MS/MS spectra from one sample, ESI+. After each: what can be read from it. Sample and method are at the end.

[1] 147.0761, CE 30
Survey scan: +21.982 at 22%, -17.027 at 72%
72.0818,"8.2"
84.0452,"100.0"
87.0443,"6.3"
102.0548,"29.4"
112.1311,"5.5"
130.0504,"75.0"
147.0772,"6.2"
[M+H]+ of C5H10N2O3: Glutamine, NC(=O)CCC(N)C(=O)O. (p = 0.91). RT = 1.4 min.
Possible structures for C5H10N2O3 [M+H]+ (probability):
  Glutamine, NC(=O)CCC(N)C(=O)O 0.91
  not listed 0.09
Peaks:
  72.0818 C4H10N+ (CHNO3 lost)
  84.0452 C4H6NO+ (CH5NO2 lost)
  87.0443 C4H7O2+ (CH4N2O lost)
  102.0548 C4H8NO2+ (CH3NO lost)
  130.0504 C5H8NO3+ (NH3 lost)
  147.0772 C5H11N2O3+ (precursor)

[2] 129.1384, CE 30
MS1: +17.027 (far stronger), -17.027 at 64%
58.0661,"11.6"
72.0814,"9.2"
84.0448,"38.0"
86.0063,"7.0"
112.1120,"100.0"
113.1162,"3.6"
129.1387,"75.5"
The ion is C7H17N2+. May be an in-source fragment. (p = 1.00). RT = 1.0 min.
Peaks:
  58.0661 C3H8N+ (C4H9N lost)
  72.0814 C4H10N+ (C3H7N lost)
  112.1120 C7H14N+ (NH3 lost)
  129.1387 C7H17N2+ (precursor)

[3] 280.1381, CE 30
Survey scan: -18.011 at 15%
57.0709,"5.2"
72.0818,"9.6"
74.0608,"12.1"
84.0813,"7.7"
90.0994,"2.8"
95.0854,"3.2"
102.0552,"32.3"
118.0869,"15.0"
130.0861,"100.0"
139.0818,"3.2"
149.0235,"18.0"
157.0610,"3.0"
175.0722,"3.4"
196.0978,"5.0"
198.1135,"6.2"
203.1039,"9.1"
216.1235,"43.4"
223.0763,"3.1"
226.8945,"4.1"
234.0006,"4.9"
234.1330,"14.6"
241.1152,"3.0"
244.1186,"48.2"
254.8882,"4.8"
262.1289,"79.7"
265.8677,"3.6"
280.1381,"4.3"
C11H22NO7+; most likely C11H21NO7 as [M+H]+. No structure assigned. Likely class: Carboxylic acids and derivatives. (p = 0.92). RT = 1.9 min.
Possible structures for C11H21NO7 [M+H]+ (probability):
  N-(1-Deoxy-1-fructosyl)valine, CC(C)C(NCC1(O)OC(CO)C(O)C1O)C(=O)O 0.11
  CC(C)C(NCC(=O)C(O)C(O)C(O)CO)C(=O)O 0.08
  N-(1-deoxy-fructopyranos-1-yl)-valine betaine, CC(C)C(NCC1(O)OCC(O)C(O)C1O)C(=O)O 0.07
  not listed 0.74
Peaks:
  57.0709 C4H9+
  72.0818 C4H10N+
  74.0608 C3H8NO+
  84.0813 C5H10N+ (C6H12O7 lost)
  102.0552 C4H8NO2+ (C7H14O5 lost)
  118.0869 C5H12NO2+ (C6H10O5 lost)
  130.0861 C6H12NO2+ (C5H10O5 lost)
  149.0235 C8H5O3+ (C3H17NO4 lost)
  196.0978 C10H14NO3+ (CH8O4 lost)
  198.1135 C10H16NO3+ (CH6O4 lost)
  216.1235 C10H18NO4+ (CH2O2 + H2O lost)
  244.1186 C11H18NO5+ (2 H2O lost)
  262.1289 C11H20NO6+ (H2O lost)
  280.1381 C11H22NO7+ (precursor)

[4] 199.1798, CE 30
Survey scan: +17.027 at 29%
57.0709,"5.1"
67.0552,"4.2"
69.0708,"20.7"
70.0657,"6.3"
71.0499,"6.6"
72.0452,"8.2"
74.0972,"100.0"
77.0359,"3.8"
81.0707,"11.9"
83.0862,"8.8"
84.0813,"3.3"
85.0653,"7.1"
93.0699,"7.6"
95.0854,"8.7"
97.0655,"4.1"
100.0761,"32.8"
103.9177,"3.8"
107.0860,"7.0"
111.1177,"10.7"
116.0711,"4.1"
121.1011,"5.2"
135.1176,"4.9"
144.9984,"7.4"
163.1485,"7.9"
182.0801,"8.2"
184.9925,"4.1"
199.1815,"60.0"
C11H23N2O+; most likely C11H22N2O as [M+H]+. No structure assigned. (p = 0.95). RT = 1.9 min.
Possible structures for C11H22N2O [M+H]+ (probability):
  3-cyclohexyl-1,1-diethylurea, CCN(CC)C(=O)NC1CCCCC1 0.17
  not listed 0.83
Peaks:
  57.0709 C4H9+ (C7H14N2O lost)
  67.0552 C5H7+ (C6H16N2O lost)
  69.0708 C5H9+ (C6H14N2O lost)
  70.0657 C4H8N+ (C7H15NO lost)
  71.0499 C4H7O+ (C7H16N2 lost)
  72.0452 C3H6NO+ (C8H17N lost)
  74.0972 C4H12N+ (C7H11NO lost)
  81.0707 C6H9+ (C5H14N2O lost)
  83.0862 C6H11+ (C5H12N2O lost)
  85.0653 C5H9O+ (C6H14N2 lost)
  93.0699 C7H9+ (C4H14N2O lost)
  95.0854 C7H11+ (C4H12N2O lost)
  97.0655 C6H9O+ (C5H14N2 lost)
  100.0761 C5H10NO+ (C6H13N lost)
  107.0860 C8H11+ (C3H12N2O lost)
  111.1177 C8H15+ (C3H8N2O lost)
  121.1011 C9H13+ (C2H10N2O lost)
  135.1176 C10H15+ (CH8N2O lost)
  199.1815 C11H23N2O+ (precursor)

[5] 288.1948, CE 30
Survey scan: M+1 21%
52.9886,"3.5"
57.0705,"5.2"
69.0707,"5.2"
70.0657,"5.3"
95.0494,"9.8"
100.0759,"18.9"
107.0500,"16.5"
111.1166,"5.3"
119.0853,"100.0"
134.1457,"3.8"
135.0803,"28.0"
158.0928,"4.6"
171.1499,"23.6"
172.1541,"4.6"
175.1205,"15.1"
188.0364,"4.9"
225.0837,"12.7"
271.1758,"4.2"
C18H26NO2+; most likely C18H22O2 as [M+NH4]+. No structure assigned. (p = 0.96). RT = 1.8 min.
Peaks:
  57.0705 C4H9+
  69.0707 C5H9+
  95.0494 C6H7O+ (C12H19NO lost)
  107.0500 C7H7O+ (C11H19NO lost)
  111.1166 C8H15+ (C10H11NO2 lost)
  119.0853 C9H11+ (C9H15NO2 lost)
  135.0803 C9H11O+ (C9H15NO lost)

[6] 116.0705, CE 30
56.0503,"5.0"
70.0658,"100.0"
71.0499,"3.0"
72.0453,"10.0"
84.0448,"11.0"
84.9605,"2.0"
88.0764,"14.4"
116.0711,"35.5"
C5H10NO2+; most likely C5H9NO2 as [M+H]+. No structure assigned. (p = 0.77). RT = 1.7 min.
Peaks:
  56.0503 C3H6N+ (C2H4O2 lost)
  70.0658 C4H8N+ (CH2O2 lost)
  72.0453 C3H6NO+ (C2H4O lost)
  84.0448 C4H6NO+ (CH4O lost)
  88.0764 C4H10NO+ (CO lost)
  116.0711 C5H10NO2+ (precursor)

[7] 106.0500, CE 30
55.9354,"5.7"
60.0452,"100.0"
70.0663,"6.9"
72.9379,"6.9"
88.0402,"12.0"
[M+H]+ of C3H7NO3: SERINE, NC(CO)C(=O)O. Likely class: Carboxylic acids and derivatives. (p = 0.91). RT = 1.3 min.
Possible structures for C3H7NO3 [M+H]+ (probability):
  SERINE, NC(CO)C(=O)O 0.91
  not listed 0.09
Peaks:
  60.0452 C2H6NO+ (CH2O2 lost)
  88.0402 C3H6NO2+ (H2O lost)

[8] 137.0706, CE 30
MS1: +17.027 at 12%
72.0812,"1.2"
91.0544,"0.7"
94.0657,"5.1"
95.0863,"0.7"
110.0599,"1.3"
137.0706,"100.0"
The ion is C7H9N2O+. (p = 1.00). RT = 1.4 min.
Peaks:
  94.0657 C6H8N+ (HNCO lost)
  110.0599 C6H8NO+ (HCN lost)
  137.0706 C7H9N2O+ (precursor)

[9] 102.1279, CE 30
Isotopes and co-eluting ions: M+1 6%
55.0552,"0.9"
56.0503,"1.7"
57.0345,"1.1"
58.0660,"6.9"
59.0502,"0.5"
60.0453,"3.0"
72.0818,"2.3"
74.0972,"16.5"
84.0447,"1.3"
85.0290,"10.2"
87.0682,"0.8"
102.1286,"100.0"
C6H16N+; most likely C6H15N as [M+H]+. No structure assigned. (p = 0.99). RT = 1.9 min.
Possible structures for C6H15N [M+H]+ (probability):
  Triethylamine, CCN(CC)CC 0.52
  hexylamine, CCCCCCN 0.05
  not listed 0.43
Peaks:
  55.0552 C4H7+ (C2H9N lost)
  58.0660 C3H8N+ (C3H8 lost)
  72.0818 C4H10N+ (C2H6 lost)
  74.0972 C4H12N+ (C2H4 lost)
  102.1286 C6H16N+ (precursor)

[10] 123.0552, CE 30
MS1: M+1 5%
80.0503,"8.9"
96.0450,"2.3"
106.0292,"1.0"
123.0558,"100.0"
[M+H]+ of C6H6N2O: Nicotinamide, NC(=O)c1cccnc1. Likely class: Pyridines and derivatives. (p = 0.91). RT = 1.6 min.
Possible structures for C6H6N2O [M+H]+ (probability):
  Nicotinamide, NC(=O)c1cccnc1 0.91
  not listed 0.09
Peaks:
  80.0503 C5H6N+ (HNCO lost)
  96.0450 C5H6NO+ (HCN lost)
  106.0292 C6H4NO+ (NH3 lost)
  123.0558 C6H7N2O+ (precursor)

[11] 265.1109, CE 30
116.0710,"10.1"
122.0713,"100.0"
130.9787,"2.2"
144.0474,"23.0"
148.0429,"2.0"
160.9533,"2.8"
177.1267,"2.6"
The ion is C12H17N4OS+. Likely class: Diazines. (p = 1.00). RT = 1.8 min.
Peaks:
  122.0713 C6H8N3+ (C6H9NOS lost)
  144.0474 C6H10NOS+ (C6H7N3 lost)

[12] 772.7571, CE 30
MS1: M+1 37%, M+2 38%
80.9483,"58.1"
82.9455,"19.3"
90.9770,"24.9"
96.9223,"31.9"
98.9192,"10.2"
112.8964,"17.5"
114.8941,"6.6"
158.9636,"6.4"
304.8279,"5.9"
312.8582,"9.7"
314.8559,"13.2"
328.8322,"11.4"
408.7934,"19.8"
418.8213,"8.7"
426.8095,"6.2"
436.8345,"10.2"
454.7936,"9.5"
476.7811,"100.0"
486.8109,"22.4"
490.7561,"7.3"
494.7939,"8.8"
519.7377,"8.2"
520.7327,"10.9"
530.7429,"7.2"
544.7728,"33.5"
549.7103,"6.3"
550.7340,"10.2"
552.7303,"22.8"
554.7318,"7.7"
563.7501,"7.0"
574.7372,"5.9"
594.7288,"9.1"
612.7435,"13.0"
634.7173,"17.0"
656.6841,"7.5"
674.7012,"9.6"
No confident match or formula. RT = 1.1 min

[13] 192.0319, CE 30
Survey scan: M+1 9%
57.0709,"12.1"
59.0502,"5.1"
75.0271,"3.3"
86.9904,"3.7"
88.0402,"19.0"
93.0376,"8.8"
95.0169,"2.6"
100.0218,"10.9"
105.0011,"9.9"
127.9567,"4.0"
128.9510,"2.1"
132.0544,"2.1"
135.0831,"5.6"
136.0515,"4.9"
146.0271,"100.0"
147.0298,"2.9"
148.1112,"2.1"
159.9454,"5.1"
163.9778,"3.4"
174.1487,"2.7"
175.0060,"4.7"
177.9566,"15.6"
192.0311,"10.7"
C6H10NO4S+; most likely C6H9NO4S as [M+H]+. No structure assigned. Likely class: Carboxylic acids and derivatives. (p = 0.94). RT = 1.6 min.
Possible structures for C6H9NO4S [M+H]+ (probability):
  2-methyl-1,3-thiazolidine-2,4-dicarboxylic acid, CC1(C(=O)O)NC(C(=O)O)CS1 0.29
  thiomorpholine-3,5-dicarboxylic acid, O=C(O)C1CSCC(C(=O)O)N1 0.06
  2-(carboxymethyl)-1,3-thiazolidine-4-carboxylic acid, O=C(O)CC1NC(C(=O)O)CS1 0.06
  not listed 0.59
Peaks:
  57.0709 C4H9+ (C2HNO4S lost)
  59.0502 C3H7O+ (C3H3NO3S lost)
  88.0402 C3H6NO2+ (C3H4O2S lost)
  93.0376 C3H9OS+ (C3HNO3 lost)
  100.0218 C4H6NS+ (C2H4O4 lost)
  105.0011 C3H5O2S+ (C3H5NO2 lost)
  146.0271 C5H8NO2S+ (CH2O2 lost)
  175.0060 C6H7O4S+ (NH3 lost)
  192.0311 C6H10NO4S+ (precursor)

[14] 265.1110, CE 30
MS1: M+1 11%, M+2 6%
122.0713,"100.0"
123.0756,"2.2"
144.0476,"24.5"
The ion is C12H17N4OS+. (p = 1.00). RT = 1.4 min.
Peaks:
  122.0713 C6H8N3+ (C6H9NOS lost)
  144.0476 C6H10NOS+ (C6H7N3 lost)

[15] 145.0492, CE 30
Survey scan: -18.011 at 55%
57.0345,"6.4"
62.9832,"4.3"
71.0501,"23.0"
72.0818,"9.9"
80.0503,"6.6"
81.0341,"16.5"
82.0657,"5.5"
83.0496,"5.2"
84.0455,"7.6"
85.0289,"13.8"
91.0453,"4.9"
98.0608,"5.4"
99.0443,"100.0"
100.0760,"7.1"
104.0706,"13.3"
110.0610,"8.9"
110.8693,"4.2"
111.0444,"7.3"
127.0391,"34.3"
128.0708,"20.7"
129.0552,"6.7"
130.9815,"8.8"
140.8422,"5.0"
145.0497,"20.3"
The ion is C6H9O4+. (p = 1.00). RT = 1.6 min.
Peaks:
  57.0345 C3H5O+ (C3H4O3 lost)
  71.0501 C4H7O+ (C2H2O3 lost)
  81.0341 C5H5O+ (CH2O2 + H2O lost)
  83.0496 C5H7O+ (CH2O3 lost)
  85.0289 C4H5O2+ (C2H4O2 lost)
  99.0443 C5H7O2+ (CH2O2 lost)
  127.0391 C6H7O3+ (H2O lost)
  145.0497 C6H9O4+ (precursor)

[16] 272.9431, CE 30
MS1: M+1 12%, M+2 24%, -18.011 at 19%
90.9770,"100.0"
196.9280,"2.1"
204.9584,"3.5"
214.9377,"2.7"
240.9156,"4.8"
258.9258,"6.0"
Not annotated. RT = 1.1 min

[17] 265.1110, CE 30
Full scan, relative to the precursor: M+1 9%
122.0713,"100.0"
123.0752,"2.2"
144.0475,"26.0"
The ion is C12H17N4OS+. Likely class: Diazines. (p = 1.00). RT = 1.6 min.
Peaks:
  122.0713 C6H8N3+ (C6H9NOS lost)
  144.0475 C6H10NOS+ (C6H7N3 lost)

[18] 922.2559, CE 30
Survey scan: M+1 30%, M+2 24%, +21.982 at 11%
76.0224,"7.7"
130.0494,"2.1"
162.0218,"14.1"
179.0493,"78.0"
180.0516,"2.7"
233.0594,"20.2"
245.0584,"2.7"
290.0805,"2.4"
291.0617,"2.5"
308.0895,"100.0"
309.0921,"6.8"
Unassigned. RT = 1.7 min

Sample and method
Organism: Homo sapiens
MS platform: Agilent 6545 QTOF
Extract: 80% methanol
Strain: MDA-MB-231
Material: breast cancer cells
Genotype: KDM2B knockdown (shKDM2B)
Run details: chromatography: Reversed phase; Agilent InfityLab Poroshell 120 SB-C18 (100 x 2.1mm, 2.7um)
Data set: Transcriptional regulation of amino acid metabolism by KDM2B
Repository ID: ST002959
